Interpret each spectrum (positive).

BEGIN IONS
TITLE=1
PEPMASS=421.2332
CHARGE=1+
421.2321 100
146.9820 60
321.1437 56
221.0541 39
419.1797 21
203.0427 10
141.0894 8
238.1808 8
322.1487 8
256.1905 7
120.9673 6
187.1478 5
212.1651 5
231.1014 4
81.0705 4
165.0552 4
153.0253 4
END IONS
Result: Ion C18H39NaO7P+, likely [M+Na]+ of C18H39O7P; structure open. Class: Organic phosphoric acids and derivatives. RT 403 s.
Peaks: 81.0705 = C6H9+; 141.0894 = C6H14NaO2+; 146.9820 = C2H5NaO4P+; 165.0552 = C9H9O3+; 187.1478 = C14H19+; 221.0541 = C6H15NaO5P+; 321.1437 = C12H27NaO6P+ (loss of C6H12O); 421.2321 = precursor
Candidates for C18H39O7P [M+Na]+, with the chance of each: Tri(butoxyethyl)phosphate, CCCCOCCOP(=O)(OCCOCCCC)OCCOCCCC 0.17; other 0.83

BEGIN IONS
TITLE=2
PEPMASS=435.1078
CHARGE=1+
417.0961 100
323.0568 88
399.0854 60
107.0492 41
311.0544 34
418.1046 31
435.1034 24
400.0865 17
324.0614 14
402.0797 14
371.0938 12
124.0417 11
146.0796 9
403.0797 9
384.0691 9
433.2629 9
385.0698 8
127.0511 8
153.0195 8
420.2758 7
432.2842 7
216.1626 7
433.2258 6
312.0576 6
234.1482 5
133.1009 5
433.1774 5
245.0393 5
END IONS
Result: Ion C24H19O8+, likely [M+H]+ of C24H18O8; structure open. RT 245 s.
Peaks: 107.0492 = C7H7O+; 153.0195 = C7H5O4+; 311.0544 = C17H11O6+ (loss of C7H8O2); 323.0568 = C18H11O6+ (loss of C6H8O2); 371.0938 = C23H15O5+ (loss of CH2O2 + H2O); 385.0698 = C23H13O6+ (loss of CH6O2); 399.0854 = C24H15O6+ (loss of 2 H2O); 403.0797 = C23H15O7+ (loss of CH4O); 417.0961 = C24H17O7+ (loss of H2O); 418.1046 = C24H18O7+•; 435.1034 = precursor

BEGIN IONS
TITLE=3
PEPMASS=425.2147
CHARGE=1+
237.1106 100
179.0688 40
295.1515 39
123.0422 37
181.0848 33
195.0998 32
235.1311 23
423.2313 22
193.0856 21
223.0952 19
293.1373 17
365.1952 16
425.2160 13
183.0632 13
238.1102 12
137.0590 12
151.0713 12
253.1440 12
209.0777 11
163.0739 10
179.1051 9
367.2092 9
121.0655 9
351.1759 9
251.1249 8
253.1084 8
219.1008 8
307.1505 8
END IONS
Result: Ion C20H34NaO8+, likely [M+Na]+ of C20H34O8; structure open. RT 678 s.
Peaks: 121.0655 = C8H9O+; 123.0422 = C5H8NaO2+; 137.0590 = C8H9O2+; 163.0739 = C8H12NaO2+; 179.0688 = C8H12NaO3+; 179.1051 = C9H16NaO2+; 181.0848 = C8H14NaO3+; 183.0632 = C7H12NaO4+; 193.0856 = C11H13O3+; 195.0998 = C9H16NaO3+; 209.0777 = C9H14NaO4+; 223.0952 = C10H16NaO4+; 235.1311 = C12H20NaO3+ (loss of C8H14O5); 237.1106 = C11H18NaO4+ (loss of C9H16O4); 251.1249 = C12H20NaO4+ (loss of C8H14O4); 253.1084 = C13H17O5+ (loss of C7H17NaO3); 253.1440 = C14H21O4+ (loss of C6H13NaO4); 293.1373 = C14H22NaO5+ (loss of C6H12O3); 295.1515 = C14H24NaO5+ (loss of C6H10O3); 307.1505 = C15H24NaO5+ (loss of C5H10O3); 365.1952 = C18H30NaO6+ (loss of C2H4O2); 367.2092 = C18H32NaO6+ (loss of C2H2O2); 425.2160 = precursor

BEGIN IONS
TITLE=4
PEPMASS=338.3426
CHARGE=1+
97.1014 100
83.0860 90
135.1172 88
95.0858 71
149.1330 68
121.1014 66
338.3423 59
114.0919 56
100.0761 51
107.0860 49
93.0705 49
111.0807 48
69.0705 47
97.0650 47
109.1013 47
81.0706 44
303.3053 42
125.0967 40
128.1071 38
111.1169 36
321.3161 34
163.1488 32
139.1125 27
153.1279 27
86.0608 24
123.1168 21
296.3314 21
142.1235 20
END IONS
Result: Ion formula C22H44NO+; adduct and structure open. Class: Fatty Acyls. RT 547 s.
Peaks: 69.0705 = C5H9+; 81.0706 = C6H9+; 83.0860 = C6H11+; 86.0608 = C4H8NO+; 93.0705 = C7H9+; 95.0858 = C7H11+; 97.0650 = C6H9O+; 97.1014 = C7H13+; 100.0761 = C5H10NO+; 107.0860 = C8H11+; 109.1013 = C8H13+; 111.0807 = C7H11O+; 111.1169 = C8H15+; 114.0919 = C6H12NO+; 121.1014 = C9H13+; 123.1168 = C9H15+; 125.0967 = C8H13O+; 128.1071 = C7H14NO+; 135.1172 = C10H15+; 139.1125 = C9H15O+ (loss of C13H29N); 142.1235 = C8H16NO+ (loss of C14H28); 149.1330 = C11H17+ (loss of C11H27NO); 153.1279 = C10H17O+ (loss of C12H27N); 163.1488 = C12H19+ (loss of C10H25NO); 296.3314 = C20H42N+ (loss of C2H2O); 303.3053 = C22H39+ (loss of H2O + NH3); 321.3161 = C22H41O+ (loss of NH3); 338.3423 = precursor

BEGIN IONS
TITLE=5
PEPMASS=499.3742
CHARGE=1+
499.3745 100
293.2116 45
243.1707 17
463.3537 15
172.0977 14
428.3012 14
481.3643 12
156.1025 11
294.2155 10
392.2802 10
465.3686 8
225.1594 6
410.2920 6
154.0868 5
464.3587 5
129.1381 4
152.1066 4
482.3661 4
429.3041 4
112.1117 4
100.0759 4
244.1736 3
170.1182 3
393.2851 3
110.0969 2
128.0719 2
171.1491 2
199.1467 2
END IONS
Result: Ion formula C27H51N2O6+; adduct and structure open. Class: Fatty Acyls. RT 272 s.
Peaks: 100.0759 = C5H10NO+; 110.0969 = C7H12N+; 112.1117 = C7H14N+; 128.0719 = C6H10NO2+; 129.1381 = C7H17N2+; 152.1066 = C9H14NO+; 154.0868 = C8H12NO2+; 156.1025 = C8H14NO2+; 170.1182 = C9H16NO2+; 171.1491 = C9H19N2O+; 172.0977 = C8H14NO3+; 225.1594 = C12H21N2O2+; 243.1707 = C12H23N2O3+; 293.2116 = C18H29O3+; 410.2920 = C23H40NO5+ (loss of C4H11NO); 428.3012 = C23H42NO6+ (loss of C4H9N); 463.3537 = C27H47N2O4+ (loss of 2 H2O); 481.3643 = C27H49N2O5+ (loss of H2O); 499.3745 = precursor

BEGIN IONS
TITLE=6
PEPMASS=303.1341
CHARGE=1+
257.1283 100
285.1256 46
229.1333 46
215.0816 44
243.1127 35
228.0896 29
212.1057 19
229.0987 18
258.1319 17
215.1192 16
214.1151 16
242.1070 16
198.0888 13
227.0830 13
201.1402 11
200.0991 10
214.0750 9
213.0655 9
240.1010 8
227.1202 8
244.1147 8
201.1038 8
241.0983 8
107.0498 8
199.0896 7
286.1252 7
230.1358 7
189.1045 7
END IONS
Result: Ion C16H19N2O4+, likely [M+H]+ of C16H18N2O4; structure open. RT 236 s.
Peaks: 107.0498 = C7H7O+ (loss of C9H12N2O3); 198.0888 = C10H14O4+•; 201.1038 = C12H13N2O+ (loss of C4H6O3); 201.1402 = C13H17N2+ (loss of C3H2O4); 212.1057 = C11H16O4+•; 213.0655 = C12H9N2O2+ (loss of C4H10O2); 215.0816 = C12H11N2O2+ (loss of C4H8O2); 215.1192 = C13H15N2O+ (loss of C3H4O3); 227.0830 = C13H11N2O2+ (loss of C3H8O2); 228.0896 = C13H12N2O2+•; 229.0987 = C13H13N2O2+ (loss of C3H6O2); 229.1333 = C14H17N2O+ (loss of C2H2O3); 240.1010 = C15H14NO2+ (loss of CH5NO2); 241.0983 = C14H13N2O2+ (loss of C2H6O2); 242.1070 = C14H14N2O2+•; 243.1127 = C14H15N2O2+ (loss of C2H4O2); 257.1283 = C15H17N2O2+ (loss of CH2O2); 285.1256 = C16H17N2O3+ (loss of H2O)
Candidates for C16H18N2O4 [M+H]+, with the chance of each: C=CC1=C(C)C(=O)NC1=CC1=C(C)C(CCC(=O)O)C(=O)N1 0.14; C=CC1=C(C)C(=CC2=C(C)C(CCC(=O)O)C(=O)N2)NC1=O 0.13; other 0.73

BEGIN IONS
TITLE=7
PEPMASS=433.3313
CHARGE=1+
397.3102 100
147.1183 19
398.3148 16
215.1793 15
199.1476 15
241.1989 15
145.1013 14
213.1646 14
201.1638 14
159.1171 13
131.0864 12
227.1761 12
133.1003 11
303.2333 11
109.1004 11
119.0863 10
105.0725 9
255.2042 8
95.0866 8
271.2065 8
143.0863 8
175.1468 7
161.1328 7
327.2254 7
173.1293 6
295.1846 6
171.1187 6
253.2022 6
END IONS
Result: Ion formula C27H45O4+; adduct and structure open. Class: Steroids and steroid derivatives. RT 395 s.
Peaks: 95.0866 = C7H11+; 109.1004 = C8H13+; 119.0863 = C9H11+; 131.0864 = C10H11+; 143.0863 = C11H11+; 145.1013 = C11H13+; 159.1171 = C12H15+; 161.1328 = C12H17+; 199.1476 = C15H19+; 201.1638 = C15H21+; 213.1646 = C16H21+; 215.1793 = C16H23+; 271.2065 = C19H27O+ (loss of C8H18O3); 303.2333 = C20H31O2+ (loss of C7H14O2); 397.3102 = C27H41O2+ (loss of 2 H2O)

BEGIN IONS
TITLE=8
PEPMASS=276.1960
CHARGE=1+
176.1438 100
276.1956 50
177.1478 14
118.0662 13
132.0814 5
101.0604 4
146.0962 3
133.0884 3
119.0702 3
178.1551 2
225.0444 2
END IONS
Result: Ion formula C17H26NO2+; adduct and structure open. RT 232 s.
Peaks: 118.0662 = C8H8N+ (loss of C9H18O2); 132.0814 = C9H10N+ (loss of C8H16O2); 176.1438 = C12H18N+ (loss of C5H8O2); 276.1956 = precursor

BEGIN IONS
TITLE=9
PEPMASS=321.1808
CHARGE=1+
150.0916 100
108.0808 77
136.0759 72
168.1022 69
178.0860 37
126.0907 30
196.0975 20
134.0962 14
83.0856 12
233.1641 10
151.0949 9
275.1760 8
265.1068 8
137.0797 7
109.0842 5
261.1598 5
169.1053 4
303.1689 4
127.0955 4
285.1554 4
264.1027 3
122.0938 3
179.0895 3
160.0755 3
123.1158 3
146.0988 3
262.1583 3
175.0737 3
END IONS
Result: Ion C17H25N2O4+, likely [M+H]+ of C17H24N2O4; structure open. RT 238 s.
Peaks: 83.0856 = C6H11+; 108.0808 = C7H10N+; 126.0907 = C7H12NO+ (loss of C10H13NO3); 134.0962 = C9H12N+ (loss of C8H13NO4); 136.0759 = C8H10NO+ (loss of C9H15NO3); 150.0916 = C9H12NO+ (loss of C8H13NO3); 168.1022 = C9H14NO2+ (loss of C8H11NO2); 178.0860 = C10H12NO2+ (loss of C7H13NO2); 196.0975 = C10H14NO3+ (loss of C7H11NO); 233.1641 = C14H21N2O+ (loss of C3H4O3); 261.1598 = C15H21N2O2+ (loss of C2H4O2); 275.1760 = C16H23N2O2+ (loss of CH2O2)

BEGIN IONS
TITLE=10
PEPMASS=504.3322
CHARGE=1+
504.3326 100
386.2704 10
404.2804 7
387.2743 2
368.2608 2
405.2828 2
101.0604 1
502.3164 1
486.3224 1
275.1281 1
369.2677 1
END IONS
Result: Tentative composition C29H46NO6+. RT 289 s.
Peaks: 101.0604 = C5H9O2+; 275.1281 = C16H19O4+; 368.2608 = C24H34NO2+ (loss of C5H12O4); 386.2704 = C24H36NO3+ (loss of C5H10O3); 404.2804 = C24H38NO4+ (loss of C5H8O2); 486.3224 = C29H44NO5+ (loss of H2O); 504.3326 = precursor

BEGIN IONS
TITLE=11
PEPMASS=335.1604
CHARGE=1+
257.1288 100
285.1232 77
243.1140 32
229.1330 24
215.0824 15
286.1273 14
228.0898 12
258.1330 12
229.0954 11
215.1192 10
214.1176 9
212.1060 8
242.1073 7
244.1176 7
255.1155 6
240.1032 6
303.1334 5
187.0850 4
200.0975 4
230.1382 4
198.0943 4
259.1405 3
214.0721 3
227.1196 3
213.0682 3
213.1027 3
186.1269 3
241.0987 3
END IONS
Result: Ion C17H23N2O5+, likely [M+H]+ of C17H22N2O5; structure open. RT 237 s.
Peaks: 212.1060 = C14H14NO+ (loss of C3H9NO4); 215.0824 = C12H11N2O2+ (loss of C5H12O3); 215.1192 = C13H15N2O+ (loss of C4H8O4); 228.0898 = C13H12N2O2+•; 229.0954 = C10H15NO5+•; 229.1330 = C14H17N2O+ (loss of C3H6O4); 240.1032 = C15H14NO2+ (loss of C2H9NO3); 243.1140 = C14H15N2O2+ (loss of C3H8O3); 257.1288 = C15H17N2O2+ (loss of C2H6O3); 285.1232 = C16H17N2O3+ (loss of CH6O2); 303.1334 = C16H19N2O4+ (loss of CH4O)

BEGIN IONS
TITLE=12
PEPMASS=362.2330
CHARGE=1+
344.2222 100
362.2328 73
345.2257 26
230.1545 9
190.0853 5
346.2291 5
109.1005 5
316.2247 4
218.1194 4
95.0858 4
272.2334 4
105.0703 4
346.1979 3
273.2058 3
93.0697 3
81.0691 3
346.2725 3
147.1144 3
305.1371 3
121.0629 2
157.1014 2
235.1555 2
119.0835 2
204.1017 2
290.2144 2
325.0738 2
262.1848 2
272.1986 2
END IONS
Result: Tentative composition C21H32NO4+. RT 263 s.
Peaks: 95.0858 = C7H11+; 109.1005 = C8H13+; 218.1194 = C13H16NO2+ (loss of C8H16O2); 230.1545 = C15H20NO+ (loss of C6H12O3); 344.2222 = C21H30NO3+ (loss of H2O); 362.2328 = precursor

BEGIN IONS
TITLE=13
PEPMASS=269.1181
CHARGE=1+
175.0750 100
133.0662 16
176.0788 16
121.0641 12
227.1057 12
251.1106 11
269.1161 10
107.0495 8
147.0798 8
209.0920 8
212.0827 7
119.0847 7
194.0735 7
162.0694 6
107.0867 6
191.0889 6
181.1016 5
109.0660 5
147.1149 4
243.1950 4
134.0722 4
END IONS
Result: Ion formula C17H17O3+; adduct and structure open. RT 261 s.
Peaks: 107.0495 = C7H7O+ (loss of C10H10O2); 107.0867 = C8H11+ (loss of C9H6O3); 109.0660 = C7H9O+ (loss of C10H8O2); 119.0847 = C9H11+ (loss of C8H6O3); 121.0641 = C8H9O+ (loss of C9H8O2); 133.0662 = C9H9O+ (loss of C8H8O2); 147.0798 = C10H11O+ (loss of C7H6O2); 175.0750 = C11H11O2+ (loss of C6H6O); 181.1016 = C14H13+ (loss of C3H4O3); 227.1057 = C15H15O2+ (loss of C2H2O); 269.1161 = precursor

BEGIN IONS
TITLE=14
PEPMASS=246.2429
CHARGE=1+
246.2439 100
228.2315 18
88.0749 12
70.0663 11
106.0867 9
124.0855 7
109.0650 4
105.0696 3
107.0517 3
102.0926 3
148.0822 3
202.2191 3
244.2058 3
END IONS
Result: Ion formula C14H32NO2+; adduct and structure open. Class: Fatty Acyls. RT 274 s.
Peaks: 228.2315 = C14H30NO+ (loss of H2O); 246.2439 = precursor

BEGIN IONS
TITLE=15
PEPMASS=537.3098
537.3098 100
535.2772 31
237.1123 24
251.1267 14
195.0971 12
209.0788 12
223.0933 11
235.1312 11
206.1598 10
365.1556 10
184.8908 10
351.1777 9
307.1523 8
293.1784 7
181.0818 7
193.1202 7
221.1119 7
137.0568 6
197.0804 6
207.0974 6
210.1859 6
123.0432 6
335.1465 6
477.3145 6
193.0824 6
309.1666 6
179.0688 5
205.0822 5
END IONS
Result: No annotation. RT 536 s.

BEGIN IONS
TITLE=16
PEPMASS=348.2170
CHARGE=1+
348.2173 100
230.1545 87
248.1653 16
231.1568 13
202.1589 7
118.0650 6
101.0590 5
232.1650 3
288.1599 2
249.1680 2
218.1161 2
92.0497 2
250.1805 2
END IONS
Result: Ion formula C20H30NO4+; adduct and structure open. RT 228 s.
Peaks: 101.0590 = C5H9O2+; 118.0650 = C8H8N+; 202.1589 = C14H20N+ (loss of C6H10O4); 230.1545 = C15H20NO+ (loss of C5H10O3); 248.1653 = C15H22NO2+ (loss of C5H8O2)

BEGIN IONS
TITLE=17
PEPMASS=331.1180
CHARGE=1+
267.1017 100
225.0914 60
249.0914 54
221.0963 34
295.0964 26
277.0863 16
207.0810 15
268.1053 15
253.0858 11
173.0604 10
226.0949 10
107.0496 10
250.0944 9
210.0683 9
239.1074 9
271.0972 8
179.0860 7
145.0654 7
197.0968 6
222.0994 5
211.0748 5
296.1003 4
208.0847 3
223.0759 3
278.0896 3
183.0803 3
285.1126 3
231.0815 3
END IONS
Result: Ion C18H19O6+, likely [M+H]+ of C18H18O6; structure open. RT 222 s.
Peaks: 107.0496 = C7H7O+; 145.0654 = C10H9O+ (loss of C8H10O5); 173.0604 = C11H9O2+ (loss of C7H10O4); 179.0860 = C14H11+ (loss of C4H8O6); 197.0968 = C14H13O+ (loss of C4H6O5); 207.0810 = C15H11O+ (loss of C3H8O5); 211.0748 = C14H11O2+ (loss of C4H8O4); 221.0963 = C16H13O+ (loss of C2H6O5); 225.0914 = C15H13O2+ (loss of C3H6O4); 239.1074 = C16H15O2+ (loss of C2H4O4); 249.0914 = C17H13O2+ (loss of CH6O4); 253.0858 = C16H13O3+ (loss of C2H6O3); 267.1017 = C17H15O3+ (loss of CH2O2 + H2O); 271.0972 = C16H15O4+ (loss of C2H4O2); 277.0863 = C18H13O3+ (loss of 3 H2O); 295.0964 = C18H15O4+ (loss of 2 H2O)

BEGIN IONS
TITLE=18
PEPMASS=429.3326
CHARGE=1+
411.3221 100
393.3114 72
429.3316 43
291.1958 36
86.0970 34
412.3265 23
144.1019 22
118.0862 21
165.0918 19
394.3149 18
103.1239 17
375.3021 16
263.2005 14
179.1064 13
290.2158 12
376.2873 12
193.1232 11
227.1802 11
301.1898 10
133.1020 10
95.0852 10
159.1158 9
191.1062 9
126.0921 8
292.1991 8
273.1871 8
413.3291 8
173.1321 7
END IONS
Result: Ion C23H45N2O5+, likely [M+H]+ of C23H44N2O5; structure open. RT 269 s.
Peaks: 86.0970 = C5H12N+; 95.0852 = C7H11+; 103.1239 = C5H15N2+; 118.0862 = C5H12NO2+; 126.0921 = C7H12NO+; 133.1020 = C10H13+; 144.1019 = C7H14NO2+; 165.0918 = C10H13O2+; 173.1321 = C13H17+; 179.1064 = C11H15O2+; 191.1062 = C12H15O2+; 193.1232 = C12H17O2+; 227.1802 = C17H23+; 375.3021 = C23H39N2O2+ (loss of 3 H2O); 376.2873 = C23H38NO3+ (loss of 2 H2O + NH3); 393.3114 = C23H41N2O3+ (loss of 2 H2O); 411.3221 = C23H43N2O4+ (loss of H2O); 429.3316 = precursor

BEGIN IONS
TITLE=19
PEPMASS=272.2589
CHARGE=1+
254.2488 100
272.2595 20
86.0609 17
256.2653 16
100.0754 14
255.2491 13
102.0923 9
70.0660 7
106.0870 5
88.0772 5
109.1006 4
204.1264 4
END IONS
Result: Ion C16H34NO2+, likely [M+H]+ of C16H33NO2; structure open. RT 323 s.
Peaks: 70.0660 = C4H8N+; 86.0609 = C4H8NO+ (loss of C12H26O); 100.0754 = C5H10NO+ (loss of C11H24O); 102.0923 = C5H12NO+ (loss of C11H22O); 106.0870 = C4H12NO2+ (loss of C12H22); 254.2488 = C16H32NO+ (loss of H2O); 272.2595 = precursor
Candidates for C16H33NO2 [M+H]+, with the chance of each: CCCCCCCCCCCCN1CCOC(O)C1 (in silico) 0.11; other 0.89

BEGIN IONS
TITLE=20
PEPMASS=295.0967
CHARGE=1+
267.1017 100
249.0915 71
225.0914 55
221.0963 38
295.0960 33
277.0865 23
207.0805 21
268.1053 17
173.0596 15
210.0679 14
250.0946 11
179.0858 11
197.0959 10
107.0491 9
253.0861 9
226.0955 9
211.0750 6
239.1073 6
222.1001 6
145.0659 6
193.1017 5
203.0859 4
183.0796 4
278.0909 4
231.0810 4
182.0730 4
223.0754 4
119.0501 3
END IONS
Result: Ion formula C18H15O4+; adduct and structure open. RT 222 s.
Peaks: 107.0491 = C7H7O+ (loss of C11H8O3); 145.0659 = C10H9O+ (loss of C8H6O3); 173.0596 = C11H9O2+ (loss of C7H6O2); 179.0858 = C14H11+ (loss of C4H4O4); 183.0796 = C13H11O+ (loss of C5H4O3); 193.1017 = C15H13+ (loss of C3H2O4); 197.0959 = C14H13O+ (loss of C4H2O3); 203.0859 = C16H11+ (loss of C2H4O4); 207.0805 = C15H11O+ (loss of C3H4O3); 210.0679 = C14H10O2+•; 211.0750 = C14H11O2+ (loss of C4H4O2); 221.0963 = C16H13O+ (loss of C2H2O3); 225.0914 = C15H13O2+ (loss of C3H2O2); 239.1073 = C16H15O2+ (loss of C2O2); 249.0915 = C17H13O2+ (loss of CH2O2); 253.0861 = C16H13O3+ (loss of C2H2O); 267.1017 = C17H15O3+ (loss of CO); 277.0865 = C18H13O3+ (loss of H2O); 295.0960 = precursor

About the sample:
Organism: Ceratotherium simum simum
Mass spectrometer: maXis
Preparation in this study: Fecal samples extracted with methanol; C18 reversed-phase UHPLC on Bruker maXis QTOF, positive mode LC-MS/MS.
This injection: extract: methanol; method: C18 UHPLC, Bruker maXis QTOF, positive mode; material: feces
Study: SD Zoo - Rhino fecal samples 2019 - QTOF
Tags: rhino, transition, fecal metabolome
Repository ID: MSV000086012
